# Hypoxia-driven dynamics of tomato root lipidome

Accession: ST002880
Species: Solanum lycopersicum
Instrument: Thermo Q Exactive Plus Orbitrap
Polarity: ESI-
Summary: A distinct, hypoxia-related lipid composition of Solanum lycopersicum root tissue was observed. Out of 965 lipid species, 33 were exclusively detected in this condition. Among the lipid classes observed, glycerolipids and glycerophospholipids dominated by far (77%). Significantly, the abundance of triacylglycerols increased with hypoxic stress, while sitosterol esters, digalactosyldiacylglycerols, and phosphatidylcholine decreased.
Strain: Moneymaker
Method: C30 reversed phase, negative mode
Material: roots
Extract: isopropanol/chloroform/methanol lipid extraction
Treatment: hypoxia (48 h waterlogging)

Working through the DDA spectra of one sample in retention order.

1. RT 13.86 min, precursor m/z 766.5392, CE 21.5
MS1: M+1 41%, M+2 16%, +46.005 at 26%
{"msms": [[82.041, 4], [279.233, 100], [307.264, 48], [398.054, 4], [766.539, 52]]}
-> Likely formula C43H78NO8P ([M-H]-, ion C43H77NO8P-). Estimated probability 0.96.
Peaks: 766.539 = precursor; 307.264 = C20H35O2-; 279.233 = C18H31O2-

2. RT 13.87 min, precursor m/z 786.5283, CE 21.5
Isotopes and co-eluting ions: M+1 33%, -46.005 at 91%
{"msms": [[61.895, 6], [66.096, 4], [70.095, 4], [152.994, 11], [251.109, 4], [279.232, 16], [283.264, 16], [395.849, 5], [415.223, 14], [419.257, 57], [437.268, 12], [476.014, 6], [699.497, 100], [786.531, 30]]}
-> Ion formula C42H77NO10P-; adduct and structure open. Estimated probability 1.00.
Peaks: 786.531 = precursor; 699.497 = C39H72O8P- (loss of C3H5NO2); 437.268 = C21H42O7P-; 419.257 = C21H40O6P-; 283.264 = C18H35O2-; 279.232 = C18H31O2-

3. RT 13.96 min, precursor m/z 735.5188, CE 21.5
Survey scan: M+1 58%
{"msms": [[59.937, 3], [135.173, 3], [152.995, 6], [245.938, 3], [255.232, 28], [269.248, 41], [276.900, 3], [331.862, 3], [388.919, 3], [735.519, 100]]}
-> Fragments are those of a phosphatidylglycerol (or its isomer BMP). Mass fits PG 16:0_17:0, C39H77O10P, as [M-H]-.
Peaks: 735.519 = precursor; 269.248 = C17H33O2-; 255.232 = C16H31O2-; 152.995 = C3H6O5P-

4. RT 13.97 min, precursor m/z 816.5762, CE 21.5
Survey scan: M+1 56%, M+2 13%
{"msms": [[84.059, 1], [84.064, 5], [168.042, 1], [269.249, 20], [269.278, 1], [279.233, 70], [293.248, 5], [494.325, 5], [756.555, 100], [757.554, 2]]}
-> PC 17:0_18:2, C43H82NO8P, [M+HCOO]-; phosphatidylcholine by its class-specific fragments.
Peaks: 756.555 = C42H79NO8P- (loss of C2H4O2); 494.325 = C24H49NO7P-; 293.248 = C19H33O2-; 279.233 = C18H31O2-; 269.249 = C17H33O2-

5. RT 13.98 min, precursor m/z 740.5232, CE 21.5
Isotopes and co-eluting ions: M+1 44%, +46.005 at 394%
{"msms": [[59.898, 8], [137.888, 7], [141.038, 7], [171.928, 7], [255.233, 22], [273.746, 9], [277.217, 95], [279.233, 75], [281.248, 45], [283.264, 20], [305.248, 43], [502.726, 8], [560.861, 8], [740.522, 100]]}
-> Likely formula C41H76NO8P ([M-H]-, ion C41H75NO8P-). Estimated probability 0.98.
Peaks: 740.522 = precursor; 305.248 = C20H33O2-; 283.264 = C18H35O2-; 281.248 = C18H33O2-; 279.233 = C18H31O2-; 277.217 = C18H29O2-; 255.233 = C16H31O2-

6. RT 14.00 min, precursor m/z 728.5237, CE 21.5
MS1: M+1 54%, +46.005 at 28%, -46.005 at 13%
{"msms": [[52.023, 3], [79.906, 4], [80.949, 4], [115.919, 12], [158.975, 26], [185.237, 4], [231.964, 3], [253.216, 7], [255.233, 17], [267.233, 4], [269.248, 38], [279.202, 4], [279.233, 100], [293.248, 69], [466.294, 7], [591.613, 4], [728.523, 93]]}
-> Ion formula C40H75NO8P-; adduct and structure open. Likely class: Glycerophospholipids. Estimated probability 1.00.
Peaks: 728.523 = precursor; 466.294 = C22H45NO7P-; 293.248 = C19H33O2-; 279.233 = C18H31O2-; 269.248 = C17H33O2-; 267.233 = C17H31O2-; 255.233 = C16H31O2-; 253.216 = C16H29O2-

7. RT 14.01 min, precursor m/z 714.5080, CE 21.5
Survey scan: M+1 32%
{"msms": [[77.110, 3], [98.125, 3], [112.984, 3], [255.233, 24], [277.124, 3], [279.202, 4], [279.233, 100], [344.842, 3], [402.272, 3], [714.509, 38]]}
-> Likely formula C39H74NO8P ([M-H]-, ion C39H73NO8P-). Likely class: Glycerophospholipids. Estimated probability 0.96.
Peaks: 714.509 = precursor; 279.233 = C18H31O2-; 255.233 = C16H31O2-

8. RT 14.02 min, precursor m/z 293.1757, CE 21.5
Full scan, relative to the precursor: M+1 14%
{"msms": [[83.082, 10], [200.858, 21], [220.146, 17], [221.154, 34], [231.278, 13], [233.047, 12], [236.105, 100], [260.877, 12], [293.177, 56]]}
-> Likely formula C17H26O4 ([M-H]-, ion C17H25O4-). Estimated probability 0.96.
Peaks: 293.177 = precursor; 236.105 = C13H16O4-•; 221.154 = C14H21O2- (loss of C3H4O2); 220.146 = C14H20O2-•
Possible structures for C17H26O4 [M-H]- (probability): CC(C)(C)C1=CC(O)(CCC(=O)O)C=C(C(C)(C)C)C1=O 36%; CCOC(=O)C1=CC(O)(C(C)(C)C)C(=O)C(C(C)(C)C)=C1 4%; (3,5-ditert-butyl-4-hydroxyphenyl) 3-hydroxypropanoate, CC(C)(C)c1cc(OC(=O)CCO)cc(C(C)(C)C)c1O 4%; other 56%
